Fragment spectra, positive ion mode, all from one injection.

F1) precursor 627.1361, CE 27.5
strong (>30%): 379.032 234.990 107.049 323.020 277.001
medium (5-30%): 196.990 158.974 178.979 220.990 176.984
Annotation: Unknown.

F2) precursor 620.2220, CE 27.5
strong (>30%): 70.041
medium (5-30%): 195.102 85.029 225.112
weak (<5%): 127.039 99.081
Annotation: No annotation.

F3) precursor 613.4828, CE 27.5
strong (>30%): 613.483 [C39H65O5+ (precursor)] 81.071 [C6H9+] 67.055 [C5H7+] 95.086 [C7H11+] 79.055 [C6H7+] 93.070 [C7H9+]
medium (5-30%): 109.102 [C8H13+] 119.086 [C9H11+] 105.070 [C8H9+] 107.086 [C8H11+]
Annotation: Ion C39H65O5+, likely [M+H]+ of C39H64O5; structure open. Likely class: Glycerolipids. Estimated probability 0.97.

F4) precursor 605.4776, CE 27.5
strong (>30%): 275.200 [C18H27O2+] 81.071 [C6H9+] 105.070 [C8H9+] 67.055 [C5H7+] 95.086 [C7H11+] 313.273 57.071 [C4H9+] 79.055 [C6H7+] 93.070 [C7H9+] 91.055 [C7H7+]
Annotation: Composition C37H65O6+; not identified further. Estimated probability 0.94.

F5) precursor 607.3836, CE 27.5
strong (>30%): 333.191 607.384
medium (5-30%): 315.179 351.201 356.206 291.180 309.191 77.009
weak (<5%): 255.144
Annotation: Unassigned.

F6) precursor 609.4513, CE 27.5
strong (>30%): 609.451 [C39H61O5+ (precursor)] 67.055 [C5H7+] 81.071 [C6H9+]
medium (5-30%): 79.055 [C6H7+] 93.070 [C7H9+] 95.086 [C7H11+] 91.055 [C7H7+] 105.071 [C8H9+] 145.102 [C11H13+] 117.070 [C9H9+]
Annotation: Composition C39H61O5+; not identified further. Estimated probability 0.95.

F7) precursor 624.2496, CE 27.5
strong (>30%): 107.049 [C7H7O+]
Annotation: Composition C26H42NO16+; not identified further. Estimated probability 0.97.

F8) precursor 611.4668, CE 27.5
strong (>30%): 611.467 [C39H63O5+ (precursor)] 67.055 [C5H7+]
medium (5-30%): 81.071 [C6H9+] 95.086 [C7H11+] 93.070 [C7H9+] 105.070 [C8H9+] 79.055 [C6H7+] 131.086 [C10H11+] 145.101 [C11H13+] 55.055 [C4H7+]
Annotation: Composition C39H63O5+; not identified further. Estimated probability 0.99.

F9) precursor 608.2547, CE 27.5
strong (>30%): 107.049 [C7H7O+]
Annotation: Tentative composition C26H42NO15+. Estimated probability 0.75.

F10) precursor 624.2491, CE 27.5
strong (>30%): 107.049 [C7H7O+] 123.044 [C7H7O2+] 148.076 [C9H10NO+] 60.045 [C2H6NO+] 166.086 [C9H12NO2+]
medium (5-30%): 85.029 [C4H5O2+] 125.060 [C7H9O2+] 300.144 95.050 [C6H7O+] 120.081 [C8H10N+]
Annotation: Composition C26H42NO16+; not identified further. Estimated probability 0.98.

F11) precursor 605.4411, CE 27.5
strong (>30%): 293.211 [C18H29O3+] 179.143 [C12H19O+] 277.216 [C18H29O2+] 95.050 [C6H7O+] 81.071 [C6H9+] 93.070 [C7H9+] 57.071 [C4H9+] 79.055 [C6H7+] 95.086 [C7H11+] 105.070 [C8H9+]
Annotation: Composition C36H61O7+; not identified further. Estimated probability 0.93.

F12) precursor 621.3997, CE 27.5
strong (>30%): 621.400 [C35H57O9+ (precursor)] 441.337 [C29H45O3+] 85.029 [C4H5O2+] 205.086 [C12H13O3+] 189.091 [C12H13O2+] 207.102 [C12H15O3+] 161.096 [C11H13O+] 459.348 [C29H47O4+]
medium (5-30%): 423.326 [C29H43O2+] 69.071 [C5H9+]
Annotation: Ion C35H57O9+, likely [M+H]+ of C35H56O9; structure open. Likely class: Steroids and steroid derivatives. Estimated probability 0.91.

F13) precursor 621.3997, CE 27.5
strong (>30%): 621.400 [C35H57O9+ (precursor)] 83.086 [C6H11+] 55.055 [C4H7+] 69.071 [C5H9+] 95.086 [C7H11+]
medium (5-30%): 121.101 [C9H13+] 81.071 [C6H9+] 93.070 [C7H9+] 97.102 [C7H13+] 107.086 [C8H11+]
Annotation: Composition C35H57O9+; not identified further. Estimated probability 0.95.

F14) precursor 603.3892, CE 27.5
strong (>30%): 603.388 [C35H55O8+ (precursor)] 145.065 [C10H9O+] 83.086 [C6H11+]
medium (5-30%): 81.071 [C6H9+] 69.071 [C5H9+] 95.086 [C7H11+] 93.070 [C7H9+] 173.096 [C12H13O+] 55.055 [C4H7+] 107.086 [C8H11+]
Annotation: Ion C35H55O8+, likely [M+H]+ of C35H54O8; structure open. Estimated probability 0.72.
Ranked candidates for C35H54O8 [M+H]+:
CCC(C=CC(C)C1CCC2C3C(=O)C=C4CC(OC5OC(CO)C(O)C(O)C5O)CCC4(C)C3C(=O)CC12C)C(C)C (in silico) 13%
something else 87%

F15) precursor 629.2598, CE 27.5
strong (>30%): 299.139 [C10H16FN8O2+] 146.060 [C9H8NO+] 432.192 417.125 70.066 [C4H8N+] 611.248 [C27H32FN10O6+]
medium (5-30%): 287.139 190.050 227.117 107.049 [C7H7O+]
Annotation: C27H34FN10O7+ fits the precursor and fragments; [M+H]+ of C27H33FN10O7. Structure not assigned.

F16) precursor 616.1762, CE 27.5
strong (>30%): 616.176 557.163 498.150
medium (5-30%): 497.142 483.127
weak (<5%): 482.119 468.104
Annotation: Not annotated.

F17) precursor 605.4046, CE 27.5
strong (>30%): 605.405 [C35H57O8+ (precursor)] 85.029 [C4H5O2+] 285.185 [C19H25O2+] 587.394 69.034 [C4H5O+] 57.071 [C4H9+] 69.071 [C5H9+] 425.341 [C29H45O2+] 201.128 [C14H17O+] 145.101 [C11H13+]
Annotation: Composition C35H57O8+; not identified further. Estimated probability 0.99.

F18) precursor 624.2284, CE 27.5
strong (>30%): 137.060 [C8H9O2+] 311.128
medium (5-30%): 175.075 [C11H11O2+] 85.029 [C4H5O2+] 251.107 [C17H15O2+] 323.127 279.102 [C18H15O3+] 161.060 [C10H9O2+] 127.039 [C6H7O3+] 219.080 [C16H11O+]
Annotation: Ion C29H38NO14+, likely [M+NH4]+ of C29H34O14; structure open. Likely class: 2-arylbenzofuran flavonoids. Estimated probability 0.96.

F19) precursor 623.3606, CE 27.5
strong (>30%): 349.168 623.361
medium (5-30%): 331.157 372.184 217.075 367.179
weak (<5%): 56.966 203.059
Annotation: No annotation.

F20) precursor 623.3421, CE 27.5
strong (>30%): 443.279 [C27H39O5+] 461.289 351.232 [C24H31O2+] 67.055 [C5H7+] 91.055 [C7H7+] 131.086 [C10H11+] 81.071 [C6H9+] 129.070 [C10H9+] 105.070 [C8H9+] 79.055 [C6H7+]
Annotation: Composition C33H51O11+; not identified further. Estimated probability 0.97.

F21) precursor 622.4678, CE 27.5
strong (>30%): 293.211 [C18H29O3+] 277.216 295.226 67.055 [C5H7+] 81.071 [C6H9+] 93.070 [C7H9+] 79.055 [C6H7+]
medium (5-30%): 95.086 [C7H11+] 95.050 [C6H7O+] 55.055 [C4H7+]
Annotation: Ion C36H64NO7+, likely [M+NH4]+ of C36H60O7; structure open. Estimated probability 0.93.

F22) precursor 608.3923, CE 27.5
strong (>30%): 467.374 [C28H51O5+] 67.055 [C5H7+] 109.102 [C8H13+]
medium (5-30%): 81.071 [C6H9+] 57.071 [C4H9+] 71.086 [C5H11+] 95.086 [C7H11+] 173.117 [C9H17O3+] 83.086 [C6H11+] 85.102 [C6H13+]
Annotation: Composition C30H59NO9P+; not identified further. Likely class: Glycerophospholipids. Estimated probability 0.99.

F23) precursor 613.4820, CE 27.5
strong (>30%): 613.482 [C39H65O5+ (precursor)] 81.071 [C6H9+] 67.055 [C5H7+] 95.086 [C7H11+] 93.070 [C7H9+]
medium (5-30%): 79.055 [C6H7+] 105.070 [C8H9+] 109.101 [C8H13+] 91.055 [C7H7+] 119.086 [C9H11+]
Annotation: Ion C39H65O5+, likely [M+H]+ of C39H64O5; structure open. Estimated probability 0.98.

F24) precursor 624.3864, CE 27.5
strong (>30%): 483.368 [C28H51O6+]
medium (5-30%): 97.102 [C7H13+] 125.096 [C8H13O+] 55.055 [C4H7+] 83.086 [C6H11+] 57.071 [C4H9+] 189.112 [C9H17O4+] 81.071 [C6H9+] 71.086 [C5H11+] 227.128 [C12H19O4+]
Annotation: Composition C30H59NO10P+; not identified further. Likely class: Glycerophospholipids. Estimated probability 1.00.

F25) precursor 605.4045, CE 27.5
strong (>30%): 605.405 [C35H57O8+ (precursor)]
medium (5-30%): 201.127 [C14H17O+] 85.029 [C4H5O2+] 425.341 [C29H45O2+] 173.096 [C12H13O+] 587.394 313.253 [C22H33O+] 145.101 [C11H13+] 443.352 69.071 [C5H9+]
Annotation: Composition C35H57O8+; not identified further. Estimated probability 0.99.

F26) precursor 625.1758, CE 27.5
strong (>30%): 317.065
medium (5-30%): 85.029 [C4H5O2+] 71.050 [C4H7O+]
Annotation: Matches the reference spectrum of isorhamnetin-3-O-rutinoside. Formula C28H32O16, ion [M+H]+, structure COc1cc(-c2oc3cc(O)cc(O)c3c(=O)c2OC2OC(COC3OC(C)C(O)C(O)C3O)C(O)C(O)C2O)ccc1O. Alternative with the same formula: Isorhamnetin 3-O-neohesperidoside (COc1cc(-c2oc3cc(O)cc(O)c3c(=O)c2OC2OC(CO)C(O)C(O)C2OC2OC(C)C(O)C(O)C2O)ccc1O).

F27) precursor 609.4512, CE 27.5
strong (>30%): 609.451 [C39H61O5+ (precursor)] 81.070 [C6H9+] 93.070 [C7H9+] 67.055 [C5H7+] 79.055 [C6H7+] 91.055 [C7H7+]
medium (5-30%): 95.086 [C7H11+] 121.102 [C9H13+] 107.086 [C8H11+] 105.070 [C8H9+]
Annotation: Composition C39H61O5+; not identified further. Estimated probability 0.95.

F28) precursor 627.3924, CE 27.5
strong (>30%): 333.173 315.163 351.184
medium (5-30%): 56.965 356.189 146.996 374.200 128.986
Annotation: Unknown.

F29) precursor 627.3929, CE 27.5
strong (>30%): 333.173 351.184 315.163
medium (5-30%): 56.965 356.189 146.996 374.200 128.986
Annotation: Unassigned.

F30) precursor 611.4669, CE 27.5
strong (>30%): 611.466 [C39H63O5+ (precursor)] 81.070 [C6H9+] 67.055 [C5H7+] 95.086 [C7H11+] 79.055 [C6H7+] 105.070 [C8H9+] 93.070 [C7H9+]
medium (5-30%): 119.086 [C9H11+] 91.055 [C7H7+] 131.086 [C10H11+]
Annotation: Composition C39H63O5+; not identified further. Estimated probability 0.99.

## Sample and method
Organism listed for the study: Cucurbita moschata
Acquired on: Q Exactive
Data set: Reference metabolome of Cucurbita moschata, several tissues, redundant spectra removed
